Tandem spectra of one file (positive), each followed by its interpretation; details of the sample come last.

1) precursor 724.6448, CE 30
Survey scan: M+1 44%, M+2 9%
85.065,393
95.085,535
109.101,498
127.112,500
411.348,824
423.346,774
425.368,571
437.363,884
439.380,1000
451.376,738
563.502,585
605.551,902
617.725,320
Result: triacylglycerol; TG 41:1; C44H82O6; [M+NH4]+. Only the total of carbons and double bonds is known. RT = 19.9 min.
Peak assignments: 85.065 = C5H9O+; 95.085 = C7H11+; 109.101 = C8H13+; 127.112 = C8H15O+; 423.346 = C26H47O4+; 451.376 = C28H51O4+; 563.502 = C36H67O4+; 605.551 = C39H73O4+

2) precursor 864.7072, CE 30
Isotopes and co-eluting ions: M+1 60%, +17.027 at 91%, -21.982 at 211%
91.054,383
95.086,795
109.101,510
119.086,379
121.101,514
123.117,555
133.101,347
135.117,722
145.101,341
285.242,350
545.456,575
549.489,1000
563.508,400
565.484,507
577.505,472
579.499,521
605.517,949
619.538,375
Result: The ion is C55H94NO6+. Likely class: Glycerolipids. (p = 0.99). RT = 19.9 min.
Peak assignments: 91.054 = C7H7+; 95.086 = C7H11+; 109.101 = C8H13+; 119.086 = C9H11+; 121.101 = C9H13+; 123.117 = C9H15+; 133.101 = C10H13+; 135.117 = C10H15+; 145.101 = C11H13+; 285.242 = C17H33O3+; 545.456 = C35H61O4+; 549.489 = C38H63NO+•; 565.484 = C38H63NO2+•; 577.505 = C36H67NO4+•; 579.499 = C39H65NO2+•; 605.517 = C41H67NO2+•

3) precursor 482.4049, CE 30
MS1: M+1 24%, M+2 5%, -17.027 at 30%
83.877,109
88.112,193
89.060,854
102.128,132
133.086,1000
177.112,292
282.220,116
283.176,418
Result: Ion C25H56NO7+, likely [M+NH4]+ of C25H52O7; structure open. Likely class: Organooxygen compounds. (p = 0.93). RT = 19.9 min.
Ranked candidates for C25H52O7 [M+NH4]+: CCCCCCCCCCCCCOCCOCCOCCOCCOCCOCCO: 28%; CCCCCCCCCCCC(C)OCCOCCOCCOCCOCCOCCO (in silico): 6%; not listed: 66%

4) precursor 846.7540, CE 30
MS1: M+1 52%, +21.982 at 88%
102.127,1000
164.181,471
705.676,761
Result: The ion is C53H100NO6+. (p = 0.94). RT = 19.9 min.
Peak assignments: 705.676 = C46H89O4+

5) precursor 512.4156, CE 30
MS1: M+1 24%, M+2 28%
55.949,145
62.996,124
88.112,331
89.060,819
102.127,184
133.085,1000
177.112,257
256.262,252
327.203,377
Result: The ion is C26H58NO8+. Likely class: Organooxygen compounds. (p = 0.99). RT = 19.9 min.
Peak assignments: 89.060 = C4H9O2+; 133.085 = C6H13O3+; 177.112 = C8H17O4+; 256.262 = C16H34NO+

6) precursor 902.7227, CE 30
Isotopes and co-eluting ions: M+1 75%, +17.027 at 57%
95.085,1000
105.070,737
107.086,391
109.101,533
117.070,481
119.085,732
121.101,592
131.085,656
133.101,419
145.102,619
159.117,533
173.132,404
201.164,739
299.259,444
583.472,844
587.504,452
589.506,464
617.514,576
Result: The ion is C58H96NO6+. Likely class: Glycerolipids. (p = 1.00). RT = 19.9 min.
Peak assignments: 95.085 = C7H11+; 105.070 = C8H9+; 107.086 = C8H11+; 109.101 = C8H13+; 117.070 = C9H9+; 119.085 = C9H11+; 121.101 = C9H13+; 131.085 = C10H11+; 133.101 = C10H13+; 145.102 = C11H13+; 159.117 = C12H15+; 173.132 = C13H17+; 201.164 = C15H21+; 299.259 = C21H33N+•; 583.472 = C38H63O4+; 587.504 = C38H67O4+; 589.506 = C37H67NO4+•; 617.514 = C39H69O5+

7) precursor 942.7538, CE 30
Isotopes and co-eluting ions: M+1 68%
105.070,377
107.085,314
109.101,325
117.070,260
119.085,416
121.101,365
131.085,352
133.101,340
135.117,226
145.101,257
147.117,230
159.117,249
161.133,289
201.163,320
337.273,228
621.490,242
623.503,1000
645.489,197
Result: The ion is C61H100NO6+. Likely class: Glycerolipids. (p = 1.00). RT = 19.9 min.
Peak assignments: 105.070 = C8H9+; 107.085 = C8H11+; 109.101 = C8H13+; 117.070 = C9H9+; 119.085 = C9H11+; 121.101 = C9H13+; 131.085 = C10H11+; 133.101 = C10H13+; 135.117 = C10H15+; 145.101 = C11H13+; 147.117 = C11H15+; 159.117 = C12H15+; 161.133 = C12H17+; 201.163 = C15H21+; 337.273 = C21H37O3+; 621.490 = C44H63NO+•; 623.503 = C41H67O4+

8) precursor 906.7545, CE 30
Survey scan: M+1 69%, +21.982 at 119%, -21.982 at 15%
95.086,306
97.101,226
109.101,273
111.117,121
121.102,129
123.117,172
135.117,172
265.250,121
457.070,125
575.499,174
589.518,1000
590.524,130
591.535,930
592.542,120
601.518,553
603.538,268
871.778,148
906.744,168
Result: The ion is C58H100NO6+. Likely class: Glycerolipids. (p = 0.93). RT = 19.9 min.
Peak assignments: 95.086 = C7H11+; 97.101 = C7H13+; 109.101 = C8H13+; 111.117 = C8H15+; 121.102 = C9H13+; 123.117 = C9H15+; 135.117 = C10H15+; 589.518 = C38H69O4+; 591.535 = C38H71O4+; 601.518 = C39H69O4+; 603.538 = C42H69NO+•; 906.744 = C58H100NO6+ (precursor)

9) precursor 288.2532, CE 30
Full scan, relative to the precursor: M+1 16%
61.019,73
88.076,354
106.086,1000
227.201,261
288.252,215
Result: [M+H]+ of C16H33NO3: Lauryl diethanolamide, CCCCCCCCCCCC(=O)N(CCO)CCO, or an isomer much like it. Likely class: Fatty Acyls. (p = 0.99). RT = 19.9 min.
Peak assignments: 88.076 = C4H10NO+; 106.086 = C4H12NO2+; 227.201 = C14H27O2+ (C2H7NO lost); 288.252 = C16H34NO3+ (precursor)
Ranked candidates for C16H33NO3 [M+H]+: Lauryl diethanolamide, CCCCCCCCCCCC(=O)N(CCO)CCO: 16%; not listed: 84%

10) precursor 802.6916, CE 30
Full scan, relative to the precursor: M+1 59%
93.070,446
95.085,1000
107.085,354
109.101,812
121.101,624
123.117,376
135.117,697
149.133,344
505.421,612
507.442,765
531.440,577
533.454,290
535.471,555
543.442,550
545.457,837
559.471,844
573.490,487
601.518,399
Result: The ion is C50H92NO6+. Likely class: Glycerolipids. (p = 0.99). RT = 19.9 min.
Peak assignments: 93.070 = C7H9+; 95.085 = C7H11+; 107.085 = C8H11+; 109.101 = C8H13+; 121.101 = C9H13+; 123.117 = C9H15+; 135.117 = C10H15+; 149.133 = C11H17+; 531.440 = C34H59O4+; 533.454 = C34H61O4+; 535.471 = C34H63O4+; 545.457 = C35H61O4+; 559.471 = C36H63O4+; 601.518 = C39H69O4+

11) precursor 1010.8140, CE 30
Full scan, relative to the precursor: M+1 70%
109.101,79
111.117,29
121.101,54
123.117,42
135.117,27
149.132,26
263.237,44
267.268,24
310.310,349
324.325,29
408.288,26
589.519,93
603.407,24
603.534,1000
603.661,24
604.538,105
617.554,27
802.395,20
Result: Ion C59H113NO9P+, likely [M+H]+ of C59H112NO9P; structure open. Likely class: Glycerophospholipids. (p = 0.92). RT = 19.9 min.
Peak assignments: 109.101 = C8H13+; 121.101 = C9H13+; 123.117 = C9H15+; 263.237 = C18H31O+; 310.310 = C20H40NO+; 589.519 = C38H69O4+; 603.534 = C39H71O4+
Ranked candidates for C59H112NO9P [M+H]+: CCCCCCCCC=CCCCCCCCC(=O)OCC(COP(=O)(O)OCCNC(=O)CCCCCCCCCCCCCCCCC)OC(=O)CCCCCCCC=CCCCCCCCC: 44%; not listed: 56%

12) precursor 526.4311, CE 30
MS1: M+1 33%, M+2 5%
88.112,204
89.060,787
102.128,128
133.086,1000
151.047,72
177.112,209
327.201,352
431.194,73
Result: The ion is C27H60NO8+. Likely class: Organooxygen compounds. (p = 0.99). RT = 19.9 min.
Peak assignments: 327.201 = C14H31O8+

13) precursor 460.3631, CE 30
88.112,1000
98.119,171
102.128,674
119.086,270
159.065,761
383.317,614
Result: The ion is C25H50NO6+. (p = 0.96). RT = 19.9 min.
Peak assignments: 119.086 = C9H11+; 159.065 = C7H11O4+

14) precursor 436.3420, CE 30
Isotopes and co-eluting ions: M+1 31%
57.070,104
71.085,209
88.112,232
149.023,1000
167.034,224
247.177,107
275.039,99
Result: The ion is C26H46NO4+. Likely class: Benzene and substituted derivatives. (p = 1.00). RT = 20.0 min.
Peak assignments: 57.070 = C4H9+; 71.085 = C5H11+; 149.023 = C8H5O3+; 167.034 = C8H7O4+

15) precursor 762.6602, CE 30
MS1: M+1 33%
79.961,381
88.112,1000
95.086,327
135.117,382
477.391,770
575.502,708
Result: The ion is C47H88NO6+. Likely class: Glycerolipids. (p = 0.97). RT = 20.0 min.
Peak assignments: 95.086 = C7H11+; 135.117 = C10H15+; 575.502 = C37H67O4+

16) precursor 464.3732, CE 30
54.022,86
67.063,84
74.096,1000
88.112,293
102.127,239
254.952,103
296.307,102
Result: The ion is C28H50NO4+. (p = 0.98). RT = 20.0 min.
Peak assignments: 74.096 = C4H12N+; 88.112 = C5H14N+; 102.127 = C6H16N+

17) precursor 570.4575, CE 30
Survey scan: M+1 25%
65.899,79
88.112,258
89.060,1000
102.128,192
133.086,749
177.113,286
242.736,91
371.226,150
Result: The ion is C29H64NO9+. Likely class: Organooxygen compounds. (p = 0.97). RT = 20.0 min.
Peak assignments: 89.060 = C4H9O2+; 133.086 = C6H13O3+; 177.113 = C8H17O4+; 371.226 = C16H35O9+

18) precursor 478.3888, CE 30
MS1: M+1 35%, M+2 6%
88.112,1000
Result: The ion is C29H52NO4+. Likely class: Steroids and steroid derivatives. (p = 0.92). RT = 20.0 min.
Peak assignments: 88.112 = C5H14N+

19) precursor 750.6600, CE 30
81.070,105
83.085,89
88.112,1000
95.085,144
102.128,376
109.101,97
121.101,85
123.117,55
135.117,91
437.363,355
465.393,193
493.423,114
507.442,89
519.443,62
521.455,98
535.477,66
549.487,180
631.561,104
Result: The ion is C46H88NO6+. Likely class: Glycerolipids. (p = 0.97). RT = 20.0 min.
Peak assignments: 81.070 = C6H9+; 83.085 = C6H11+; 95.085 = C7H11+; 109.101 = C8H13+; 121.101 = C9H13+; 123.117 = C9H15+; 135.117 = C10H15+; 437.363 = C27H49O4+; 465.393 = C29H53O4+; 493.423 = C31H57O4+; 521.455 = C33H61O4+; 549.487 = C35H65O4+

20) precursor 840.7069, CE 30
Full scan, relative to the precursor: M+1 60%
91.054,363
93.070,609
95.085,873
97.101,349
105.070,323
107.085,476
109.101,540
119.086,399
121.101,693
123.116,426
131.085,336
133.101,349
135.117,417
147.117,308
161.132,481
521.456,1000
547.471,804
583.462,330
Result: The ion is C53H94NO6+. Likely class: Glycerolipids. (p = 1.00). RT = 20.0 min.
Peak assignments: 91.054 = C7H7+; 93.070 = C7H9+; 95.085 = C7H11+; 97.101 = C7H13+; 105.070 = C8H9+; 107.085 = C8H11+; 109.101 = C8H13+; 119.086 = C9H11+; 121.101 = C9H13+; 123.116 = C9H15+; 131.085 = C10H11+; 133.101 = C10H13+; 135.117 = C10H15+; 147.117 = C11H15+; 161.132 = C12H17+; 521.456 = C33H61O4+; 547.471 = C35H63O4+

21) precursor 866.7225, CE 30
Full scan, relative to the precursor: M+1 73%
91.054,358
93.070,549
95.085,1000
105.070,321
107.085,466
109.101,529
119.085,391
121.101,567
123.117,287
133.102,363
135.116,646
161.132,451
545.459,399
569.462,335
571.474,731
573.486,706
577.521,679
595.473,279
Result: The ion is C55H96NO6+. Likely class: Glycerolipids. (p = 1.00). RT = 20.0 min.
Peak assignments: 91.054 = C7H7+; 93.070 = C7H9+; 95.085 = C7H11+; 105.070 = C8H9+; 107.085 = C8H11+; 109.101 = C8H13+; 119.085 = C9H11+; 121.101 = C9H13+; 123.117 = C9H15+; 133.102 = C10H13+; 135.116 = C10H15+; 161.132 = C12H17+; 545.459 = C38H59NO+•; 573.486 = C37H65O4+; 577.521 = C40H67NO+•

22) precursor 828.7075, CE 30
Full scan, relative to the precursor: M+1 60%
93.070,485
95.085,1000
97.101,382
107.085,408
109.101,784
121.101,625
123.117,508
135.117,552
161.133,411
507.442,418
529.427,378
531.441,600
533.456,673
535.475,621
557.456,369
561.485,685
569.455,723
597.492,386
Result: The ion is C52H94NO6+. Likely class: Glycerolipids. (p = 1.00). RT = 20.0 min.
Peak assignments: 93.070 = C7H9+; 95.085 = C7H11+; 97.101 = C7H13+; 107.085 = C8H11+; 109.101 = C8H13+; 121.101 = C9H13+; 123.117 = C9H15+; 135.117 = C10H15+; 161.133 = C12H17+; 507.442 = C35H57NO+•; 533.456 = C34H61O4+; 535.475 = C37H61NO+•; 557.456 = C36H61O4+; 561.485 = C36H65O4+; 569.455 = C37H61O4+

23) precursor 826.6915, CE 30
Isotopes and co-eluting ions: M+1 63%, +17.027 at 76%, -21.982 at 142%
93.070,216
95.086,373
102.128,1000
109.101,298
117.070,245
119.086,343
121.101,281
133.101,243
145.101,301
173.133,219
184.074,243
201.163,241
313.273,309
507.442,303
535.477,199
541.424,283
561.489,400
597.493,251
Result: The ion is C52H92NO6+. Likely class: Glycerolipids. (p = 0.98). RT = 20.0 min.
Peak assignments: 93.070 = C7H9+; 95.086 = C7H11+; 109.101 = C8H13+; 117.070 = C9H9+; 119.086 = C9H11+; 121.101 = C9H13+; 133.101 = C10H13+; 145.101 = C11H13+; 173.133 = C13H17+; 201.163 = C15H21+; 313.273 = C19H37O3+; 507.442 = C35H57NO+•; 541.424 = C35H57O4+; 561.489 = C39H63NO+•

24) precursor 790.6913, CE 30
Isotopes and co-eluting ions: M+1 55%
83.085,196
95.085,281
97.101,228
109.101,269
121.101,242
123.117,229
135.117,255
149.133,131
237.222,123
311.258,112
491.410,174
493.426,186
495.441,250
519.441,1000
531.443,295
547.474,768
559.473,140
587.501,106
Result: triacylglycerol; TG 46:3; C49H88O6; [M+NH4]+. Only the total of carbons and double bonds is known. RT = 20.0 min.
Peak assignments: 83.085 = C6H11+; 95.085 = C7H11+; 97.101 = C7H13+; 109.101 = C8H13+; 121.101 = C9H13+; 123.117 = C9H15+; 135.117 = C10H15+; 149.133 = C11H17+; 237.222 = C16H29O+; 495.441 = C31H59O4+; 519.441 = C33H59O4+; 587.501 = C38H67O4+

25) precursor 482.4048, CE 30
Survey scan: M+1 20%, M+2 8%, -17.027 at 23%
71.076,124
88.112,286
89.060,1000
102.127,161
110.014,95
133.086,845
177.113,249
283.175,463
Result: The ion is C25H56NO7+. Likely class: Organooxygen compounds. (p = 0.98). RT = 20.0 min.
Peak assignments: 283.175 = C12H27O7+

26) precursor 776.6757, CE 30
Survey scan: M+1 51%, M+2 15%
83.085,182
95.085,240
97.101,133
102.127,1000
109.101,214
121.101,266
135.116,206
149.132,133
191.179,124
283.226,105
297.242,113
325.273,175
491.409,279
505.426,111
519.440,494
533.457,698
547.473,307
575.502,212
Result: The ion is C48H90NO6+. Likely class: Glycerolipids. (p = 1.00). RT = 20.0 min.
Peak assignments: 83.085 = C6H11+; 95.085 = C7H11+; 97.101 = C7H13+; 109.101 = C8H13+; 121.101 = C9H13+; 135.116 = C10H15+; 149.132 = C11H17+; 191.179 = C14H23+; 283.226 = C17H31O3+; 297.242 = C18H33O3+; 325.273 = C20H37O3+; 491.409 = C31H55O4+; 519.440 = C33H59O4+; 533.457 = C34H61O4+; 575.502 = C37H67O4+

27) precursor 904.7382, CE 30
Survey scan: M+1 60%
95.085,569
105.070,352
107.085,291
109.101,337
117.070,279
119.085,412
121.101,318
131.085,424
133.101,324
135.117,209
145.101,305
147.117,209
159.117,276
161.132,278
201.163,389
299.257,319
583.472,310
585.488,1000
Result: triacylglycerol; TG 55:9; C58H94O6; [M+NH4]+. RT = 20.0 min.
Peak assignments: 95.085 = C7H11+; 105.070 = C8H9+; 107.085 = C8H11+; 109.101 = C8H13+; 117.070 = C9H9+; 119.085 = C9H11+; 121.101 = C9H13+; 131.085 = C10H11+; 133.101 = C10H13+; 135.117 = C10H15+; 145.101 = C11H13+; 147.117 = C11H15+; 159.117 = C12H15+; 161.132 = C12H17+; 201.163 = C15H21+; 299.257 = C18H35O3+; 583.472 = C38H63O4+; 585.488 = C38H65O4+

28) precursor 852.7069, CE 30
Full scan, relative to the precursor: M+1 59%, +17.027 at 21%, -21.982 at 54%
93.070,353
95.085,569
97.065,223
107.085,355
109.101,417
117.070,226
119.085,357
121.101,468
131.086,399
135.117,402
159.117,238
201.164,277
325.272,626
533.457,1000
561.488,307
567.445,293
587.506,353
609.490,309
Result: The ion is C54H94NO6+. Likely class: Glycerolipids. (p = 0.99). RT = 20.0 min.
Peak assignments: 93.070 = C7H9+; 95.085 = C7H11+; 97.065 = C6H9O+; 107.085 = C8H11+; 109.101 = C8H13+; 117.070 = C9H9+; 119.085 = C9H11+; 121.101 = C9H13+; 131.086 = C10H11+; 135.117 = C10H15+; 159.117 = C12H15+; 325.272 = C20H37O3+; 533.457 = C37H59NO+•; 561.488 = C36H65O4+; 587.506 = C41H65NO+•

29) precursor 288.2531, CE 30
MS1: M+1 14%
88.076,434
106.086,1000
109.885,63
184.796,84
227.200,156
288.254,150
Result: [M+H]+ of C16H33NO3: Lauryl diethanolamide, CCCCCCCCCCCC(=O)N(CCO)CCO, or an isomer much like it. Likely class: Fatty Acyls. (p = 0.99). RT = 20.0 min.
Peak assignments: 88.076 = C4H10NO+; 106.086 = C4H12NO2+; 227.200 = C14H27O2+ (C2H7NO lost); 288.254 = C16H34NO3+ (precursor)
Ranked candidates for C16H33NO3 [M+H]+: Lauryl diethanolamide, CCCCCCCCCCCC(=O)N(CCO)CCO: 16%; not listed: 84%

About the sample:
Species: Caenorhabditis elegans
Mass spectrometer: Thermo Orbitrap ID-X Tribrid
Sample: method: positive mode lipidomics, C18; genotype: wild type; time: day 1 adult; medium: NGM plates with OP50, 51 mM NaCl; material: whole worms (day 1 adults); chromatography: Reversed phase; Thermo Accucore Vanquish C18+ UHPLC (100 x 2.1mm, 1.5um)
Data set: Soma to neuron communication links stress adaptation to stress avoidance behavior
